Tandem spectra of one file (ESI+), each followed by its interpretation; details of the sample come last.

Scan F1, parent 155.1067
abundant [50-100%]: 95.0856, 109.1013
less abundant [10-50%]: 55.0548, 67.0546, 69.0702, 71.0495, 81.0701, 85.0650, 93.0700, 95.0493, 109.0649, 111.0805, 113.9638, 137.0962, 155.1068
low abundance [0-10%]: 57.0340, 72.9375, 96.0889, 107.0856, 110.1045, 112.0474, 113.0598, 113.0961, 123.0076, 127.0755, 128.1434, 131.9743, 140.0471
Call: Likely formula C9H14O2 ([M+H]+, ion C9H15O2+). It comes off at 115 s.
Annotated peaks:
- 155.1068: C9H15O2+ (precursor)
- 137.0962: C9H13O+
- 127.0755: C7H11O2+
- 113.0961: C7H13O+
- 113.0598: C6H9O2+
- 111.0805: C7H11O+
- 109.1013: C8H13+
- 109.0649: C7H9O+
- 107.0856: C8H11+
- 95.0856: C7H11+
- 95.0493: C6H7O+
- 93.0700: C7H9+
- 85.0650: C5H9O+
- 81.0701: C6H9+
- 71.0495: C4H7O+
- 69.0702: C5H9+
- 67.0546: C5H7+
- 57.0340: C3H5O+
- 55.0548: C4H7+
Structure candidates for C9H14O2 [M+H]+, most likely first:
- 5-pent-1-enyloxolan-2-one, CCCC=CC1CCC(=O)O1, p=10%
- not listed, p=90%

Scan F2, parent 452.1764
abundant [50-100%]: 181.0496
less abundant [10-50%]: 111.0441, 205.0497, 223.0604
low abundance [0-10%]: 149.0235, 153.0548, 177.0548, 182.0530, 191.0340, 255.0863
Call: Likely formula C18H26O12 ([M+NH4]+, ion C18H30NO12+). Class: Prenol lipids. It comes off at 115 s.
Annotated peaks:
- 255.0863: C12H15O6+
- 223.0604: C11H11O5+
- 205.0497: C11H9O4+
- 191.0340: C10H7O4+
- 181.0496: C9H9O4+
- 177.0548: C10H9O3+
- 153.0548: C8H9O3+
- 149.0235: C8H5O3+
- 111.0441: C6H7O2+
Structure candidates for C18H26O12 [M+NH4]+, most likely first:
- COC(=O)CC1C(C(=O)OC)=COC(OC2OC(CO)C(O)C(O)C2O)C1=CCO, p=35%
- not listed, p=65%

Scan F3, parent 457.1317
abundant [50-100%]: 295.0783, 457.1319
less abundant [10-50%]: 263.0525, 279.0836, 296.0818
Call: Likely formula C18H26O12 ([M+Na]+, ion C18H26NaO12+). Class: Prenol lipids. It comes off at 115 s.
Annotated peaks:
- 457.1319: C18H26NaO12+ (precursor)
- 295.0783: C12H16NaO7+
- 279.0836: C12H16NaO6+
- 263.0525: C11H12NaO6+
Structure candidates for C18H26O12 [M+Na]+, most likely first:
- COC(=O)CC1C(C(=O)OC)=COC(OC2OC(CO)C(O)C(O)C2O)C1=CCO, p=40%
- not listed, p=60%

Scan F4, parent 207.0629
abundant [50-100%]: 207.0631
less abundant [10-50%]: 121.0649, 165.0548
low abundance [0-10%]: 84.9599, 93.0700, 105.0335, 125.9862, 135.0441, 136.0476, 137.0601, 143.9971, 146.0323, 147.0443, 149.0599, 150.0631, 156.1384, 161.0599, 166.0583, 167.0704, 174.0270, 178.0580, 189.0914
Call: Likely formula C9H12O4 ([M+Na]+, ion C9H12NaO4+). It comes off at 115 s.
Annotated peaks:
- 207.0631: C9H12NaO4+ (precursor)
- 167.0704: C9H11O3+
- 165.0548: C9H9O3+
- 149.0599: C9H9O2+
- 147.0443: C9H7O2+
- 137.0601: C8H9O2+
- 135.0441: C8H7O2+
- 121.0649: C8H9O+
- 105.0335: C7H5O+
- 93.0700: C7H9+

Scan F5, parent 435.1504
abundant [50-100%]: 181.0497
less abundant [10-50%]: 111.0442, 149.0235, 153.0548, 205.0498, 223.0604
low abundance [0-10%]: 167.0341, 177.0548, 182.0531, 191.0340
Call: Likely formula C18H26O12 ([M+H]+, ion C18H27O12+). Class: Prenol lipids. It comes off at 116 s.
Annotated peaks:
- 223.0604: C11H11O5+
- 205.0498: C11H9O4+
- 191.0340: C10H7O4+
- 181.0497: C9H9O4+
- 177.0548: C10H9O3+
- 167.0341: C8H7O4+
- 153.0548: C8H9O3+
- 149.0235: C8H5O3+
- 111.0442: C6H7O2+
Structure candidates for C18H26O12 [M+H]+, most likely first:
- COC(=O)CC1C(C(=O)OC)=COC(OC2OC(CO)C(O)C(O)C2O)C1=CCO, p=24%
- not listed, p=76%

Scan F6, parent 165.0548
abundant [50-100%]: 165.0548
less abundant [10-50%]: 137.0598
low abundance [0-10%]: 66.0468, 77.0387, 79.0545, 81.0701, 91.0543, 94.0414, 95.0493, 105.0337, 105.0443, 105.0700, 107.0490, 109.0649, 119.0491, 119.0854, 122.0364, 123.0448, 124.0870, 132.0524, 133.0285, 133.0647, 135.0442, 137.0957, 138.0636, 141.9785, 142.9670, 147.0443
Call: Composition C9H9O3+; not identified further. Possibly formed in the source. Co-elutes with F4, which gives this ion as a fragment: possibly formed in the source. It comes off at 117 s.
Annotated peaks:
- 165.0548: C9H9O3+ (precursor)
- 147.0443: C9H7O2+
- 137.0598: C8H9O2+
- 135.0442: C8H7O2+
- 133.0285: C8H5O2+
- 123.0448: C7H7O2+
- 122.0364: C7H6O2+•
- 119.0491: C8H7O+
- 109.0649: C7H9O+
- 107.0490: C7H7O+
- 105.0337: C7H5O+
- 95.0493: C6H7O+
- 94.0414: C6H6O+•
- 91.0543: C7H7+
- 81.0701: C6H9+
- 79.0545: C6H7+
- 77.0387: C6H5+

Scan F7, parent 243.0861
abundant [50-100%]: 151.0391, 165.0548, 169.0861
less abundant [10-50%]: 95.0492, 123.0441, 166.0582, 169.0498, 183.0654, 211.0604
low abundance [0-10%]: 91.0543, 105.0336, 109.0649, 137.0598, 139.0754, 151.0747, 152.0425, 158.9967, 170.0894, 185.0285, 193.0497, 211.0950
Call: Likely formula C11H14O6 ([M+H]+, ion C11H15O6+). It comes off at 117 s.
Annotated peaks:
- 211.0604: C10H11O5+
- 193.0497: C10H9O4+
- 183.0654: C9H11O4+
- 169.0861: C9H13O3+
- 169.0498: C8H9O4+
- 165.0548: C9H9O3+
- 151.0747: C9H11O2+
- 151.0391: C8H7O3+
- 139.0754: C8H11O2+
- 137.0598: C8H9O2+
- 123.0441: C7H7O2+
- 109.0649: C7H9O+
- 105.0336: C7H5O+
- 95.0492: C6H7O+
- 91.0543: C7H7+

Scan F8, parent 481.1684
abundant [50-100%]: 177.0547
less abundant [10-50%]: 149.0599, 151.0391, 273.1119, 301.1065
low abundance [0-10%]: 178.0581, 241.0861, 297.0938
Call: Likely formula C23H28O11 ([M+H]+, ion C23H29O11+). It comes off at 118 s.
Annotated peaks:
- 301.1065: C17H17O5+
- 273.1119: C16H17O4+
- 241.0861: C15H13O3+
- 177.0547: C10H9O3+
- 151.0391: C8H7O3+
- 149.0599: C9H9O2+

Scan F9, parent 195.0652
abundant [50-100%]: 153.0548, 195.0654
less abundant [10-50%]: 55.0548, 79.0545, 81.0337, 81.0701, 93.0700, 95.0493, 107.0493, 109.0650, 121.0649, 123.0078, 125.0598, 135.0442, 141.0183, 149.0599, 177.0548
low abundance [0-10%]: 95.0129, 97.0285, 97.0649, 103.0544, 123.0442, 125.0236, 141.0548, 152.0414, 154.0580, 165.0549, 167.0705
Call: Composition C10H11O4+; not identified further. It comes off at 121 s.
Annotated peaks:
- 195.0654: C10H11O4+ (precursor)
- 177.0548: C10H9O3+
- 167.0705: C9H11O3+
- 165.0549: C9H9O3+
- 153.0548: C8H9O3+
- 149.0599: C9H9O2+
- 141.0548: C7H9O3+
- 141.0183: C6H5O4+
- 135.0442: C8H7O2+
- 125.0598: C7H9O2+
- 125.0236: C6H5O3+
- 123.0442: C7H7O2+
- 121.0649: C8H9O+
- 109.0650: C7H9O+
- 107.0493: C7H7O+
- 103.0544: C8H7+
- 97.0649: C6H9O+
- 97.0285: C5H5O2+
- 95.0493: C6H7O+
- 95.0129: C5H3O2+
- 93.0700: C7H9+
- 81.0701: C6H9+
- 81.0337: C5H5O+
- 79.0545: C6H7+
- 55.0548: C4H7+

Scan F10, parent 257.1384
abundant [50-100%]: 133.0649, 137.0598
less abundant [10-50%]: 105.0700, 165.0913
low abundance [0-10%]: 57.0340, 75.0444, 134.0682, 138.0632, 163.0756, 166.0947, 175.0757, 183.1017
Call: Composition C13H21O5+; not identified further. Class: Phenol ethers. It comes off at 121 s.
Annotated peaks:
- 183.1017: C10H15O3+
- 175.0757: C11H11O2+
- 165.0913: C10H13O2+
- 163.0756: C10H11O2+
- 137.0598: C8H9O2+
- 133.0649: C9H9O+
- 105.0700: C8H9+
- 75.0444: C3H7O2+
- 57.0340: C3H5O+

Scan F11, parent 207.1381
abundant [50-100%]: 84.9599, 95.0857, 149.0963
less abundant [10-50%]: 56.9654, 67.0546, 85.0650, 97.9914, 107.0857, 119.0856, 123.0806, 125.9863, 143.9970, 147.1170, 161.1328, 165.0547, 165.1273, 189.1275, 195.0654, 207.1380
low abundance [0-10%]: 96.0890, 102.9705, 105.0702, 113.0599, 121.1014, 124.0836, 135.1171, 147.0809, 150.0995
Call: Composition C13H19O2+; not identified further. Possibly formed in the source. It comes off at 121 s.
Annotated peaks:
- 207.1380: C13H19O2+ (precursor)
- 189.1275: C13H17O+
- 165.1273: C11H17O+
- 161.1328: C12H17+
- 149.0963: C10H13O+
- 147.1170: C11H15+
- 147.0809: C10H11O+
- 135.1171: C10H15+
- 123.0806: C8H11O+
- 121.1014: C9H13+
- 119.0856: C9H11+
- 113.0599: C6H9O2+
- 107.0857: C8H11+
- 105.0702: C8H9+
- 95.0857: C7H11+
- 85.0650: C5H9O+
- 67.0546: C5H7+

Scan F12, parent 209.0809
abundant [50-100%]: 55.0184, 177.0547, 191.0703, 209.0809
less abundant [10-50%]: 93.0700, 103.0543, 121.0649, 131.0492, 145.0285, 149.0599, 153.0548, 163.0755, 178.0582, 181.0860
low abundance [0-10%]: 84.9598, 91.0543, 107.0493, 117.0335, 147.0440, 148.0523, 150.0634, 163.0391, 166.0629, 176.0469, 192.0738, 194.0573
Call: Sinapaldehyde, C11H12O4, [M+H]+, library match (level 2). SMILES COc1cc(C=CC=O)cc(OC)c1O. (Benzenoids / Phenols). It comes off at 121 s.
Annotated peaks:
- 209.0809: C11H13O4+ (precursor)
- 191.0703: C11H11O3+
- 177.0547: C10H9O3+ feruloyl acylium
- 153.0548: C8H9O3+
- 149.0599: C9H9O2+
- 147.0440: C9H7O2+ coumaroyl acylium
- 145.0285: C9H5O2+
- 131.0492: C9H7O+
- 121.0649: C8H9O+
- 117.0335: C8H5O+
- 107.0493: C7H7O+
- 103.0543: C8H7+
- 93.0700: C7H9+
- 91.0543: C7H7+ benzyl/tropylium
- 55.0184: C3H3O+

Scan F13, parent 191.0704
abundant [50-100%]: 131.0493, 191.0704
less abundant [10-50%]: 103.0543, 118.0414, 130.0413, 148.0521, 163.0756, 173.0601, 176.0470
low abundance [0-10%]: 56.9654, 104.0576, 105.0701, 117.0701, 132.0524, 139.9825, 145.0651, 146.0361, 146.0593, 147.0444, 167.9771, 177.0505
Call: Composition C11H11O3+; not identified further. It comes off at 122 s.
Annotated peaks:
- 191.0704: C11H11O3+ (precursor)
- 176.0470: C10H8O3+•
- 173.0601: C11H9O2+
- 163.0756: C10H11O2+
- 148.0521: C9H8O2+•
- 147.0444: C9H7O2+
- 145.0651: C10H9O+
- 131.0493: C9H7O+
- 130.0413: C9H6O+•
- 118.0414: C8H6O+•
- 117.0701: C9H9+
- 105.0701: C8H9+
- 103.0543: C8H7+

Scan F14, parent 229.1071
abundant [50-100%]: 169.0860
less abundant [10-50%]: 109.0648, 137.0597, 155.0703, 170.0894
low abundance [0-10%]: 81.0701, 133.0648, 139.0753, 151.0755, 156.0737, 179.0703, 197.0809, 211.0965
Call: Level 3: related to the [M+H]+ ion of 1-(2-hydroxy-4,6-dimethoxyphenyl)-2-methoxyethan-1-one, COCC(=O)c1c(O)cc(OC)cc1OC, with +H2 (+2.0157 Da). (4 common, 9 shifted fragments) Formula C11H16O5, [M+H]+. Treat the relationship as a lead only. It comes off at 123 s.
Annotated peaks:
- 211.0965: C11H15O4+
- 197.0809: C10H13O4+
- 169.0860: C9H13O3+
- 155.0703: C8H11O3+
- 151.0755: C9H11O2+
- 139.0753: C8H11O2+
- 137.0597: C8H9O2+
- 109.0648: C7H9O+
- 81.0701: C6H9+

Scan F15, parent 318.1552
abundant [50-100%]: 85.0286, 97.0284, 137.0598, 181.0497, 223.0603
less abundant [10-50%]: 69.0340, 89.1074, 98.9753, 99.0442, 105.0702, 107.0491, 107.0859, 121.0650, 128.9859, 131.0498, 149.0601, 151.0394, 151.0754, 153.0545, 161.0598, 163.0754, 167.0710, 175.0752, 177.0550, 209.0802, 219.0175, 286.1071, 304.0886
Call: Likely formula C14H20O7 ([M+NH4]+, ion C14H24NO7+). It comes off at 123 s.
Annotated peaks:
- 223.0603: C11H11O5+
- 209.0802: C11H13O4+
- 175.0752: C11H11O2+
- 167.0710: C9H11O3+
- 163.0754: C10H11O2+
- 161.0598: C10H9O2+
- 153.0545: C8H9O3+
- 151.0754: C9H11O2+
- 151.0394: C8H7O3+
- 149.0601: C9H9O2+
- 137.0598: C8H9O2+
- 131.0498: C9H7O+
- 121.0650: C8H9O+
- 107.0859: C8H11+
- 107.0491: C7H7O+
- 105.0702: C8H9+
- 99.0442: C5H7O2+
- 97.0284: C5H5O2+
- 85.0286: C4H5O2+
- 69.0340: C4H5O+

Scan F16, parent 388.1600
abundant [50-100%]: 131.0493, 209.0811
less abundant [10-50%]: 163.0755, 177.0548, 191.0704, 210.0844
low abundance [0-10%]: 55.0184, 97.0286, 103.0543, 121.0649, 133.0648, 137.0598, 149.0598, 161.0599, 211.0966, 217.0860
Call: Composition C17H26NO9+; not identified further. Class: Organooxygen compounds. It comes off at 123 s.
Annotated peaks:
- 211.0966: C11H15O4+
- 209.0811: C11H13O4+
- 191.0704: C11H11O3+
- 177.0548: C10H9O3+
- 163.0755: C10H11O2+
- 161.0599: C10H9O2+
- 149.0598: C9H9O2+
- 137.0598: C8H9O2+
- 133.0648: C9H9O+
- 131.0493: C9H7O+
- 121.0649: C8H9O+
- 103.0543: C8H7+
- 97.0286: C5H5O2+
- 55.0184: C3H3O+

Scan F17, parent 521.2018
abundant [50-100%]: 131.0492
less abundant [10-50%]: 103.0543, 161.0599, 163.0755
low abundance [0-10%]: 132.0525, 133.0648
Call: Composition C26H33O11+; not identified further. It comes off at 124 s.
Annotated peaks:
- 163.0755: C10H11O2+
- 161.0599: C10H9O2+
- 133.0648: C9H9O+
- 131.0492: C9H7O+
- 103.0543: C8H7+

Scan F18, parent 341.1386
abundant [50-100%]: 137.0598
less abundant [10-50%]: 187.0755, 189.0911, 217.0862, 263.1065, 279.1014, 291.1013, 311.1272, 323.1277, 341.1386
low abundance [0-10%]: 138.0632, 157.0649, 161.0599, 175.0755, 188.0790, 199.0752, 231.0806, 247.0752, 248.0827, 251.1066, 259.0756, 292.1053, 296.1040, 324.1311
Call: Composition C20H21O5+; not identified further. It comes off at 124 s.
Annotated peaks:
- 341.1386: C20H21O5+ (precursor)
- 323.1277: C20H19O4+
- 311.1272: C19H19O4+
- 291.1013: C19H15O3+
- 279.1014: C18H15O3+
- 263.1065: C18H15O2+
- 259.0756: C18H11O2+
- 251.1066: C17H15O2+
- 247.0752: C17H11O2+
- 231.0806: C17H11O+
- 217.0862: C13H13O3+
- 199.0752: C13H11O2+
- 189.0911: C12H13O2+
- 187.0755: C12H11O2+
- 175.0755: C11H11O2+
- 161.0599: C10H9O2+
- 157.0649: C11H9O+
- 137.0598: C8H9O2+

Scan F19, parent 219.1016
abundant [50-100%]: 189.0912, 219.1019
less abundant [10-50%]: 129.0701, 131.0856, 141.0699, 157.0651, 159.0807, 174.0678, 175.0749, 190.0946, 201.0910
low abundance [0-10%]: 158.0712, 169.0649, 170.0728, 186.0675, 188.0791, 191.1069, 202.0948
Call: Composition C13H15O3+; not identified further. It comes off at 125 s.
Annotated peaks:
- 219.1019: C13H15O3+ (precursor)
- 201.0910: C13H13O2+
- 191.1069: C12H15O2+
- 189.0912: C12H13O2+
- 175.0749: C11H11O2+
- 174.0678: C11H10O2+•
- 169.0649: C12H9O+
- 159.0807: C11H11O+
- 157.0651: C11H9O+
- 141.0699: C11H9+
- 131.0856: C10H11+
- 129.0701: C10H9+

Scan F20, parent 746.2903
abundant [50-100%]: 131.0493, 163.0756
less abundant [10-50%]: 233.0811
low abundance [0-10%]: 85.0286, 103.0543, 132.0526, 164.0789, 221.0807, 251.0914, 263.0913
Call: Likely formula C33H44O18 ([M+NH4]+, ion C33H48NO18+). Class: Lignan glycosides. It comes off at 126 s.
Annotated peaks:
- 263.0913: C14H15O5+
- 251.0914: C13H15O5+
- 233.0811: C13H13O4+
- 221.0807: C12H13O4+
- 163.0756: C10H11O2+
- 131.0493: C9H7O+
- 103.0543: C8H7+
- 85.0286: C4H5O2+

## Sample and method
Mass spectrometer: Q Exactive
Material: bedding
Run type: medium control
Project: ONR RatStudy
Tags: Sleep Deprivation
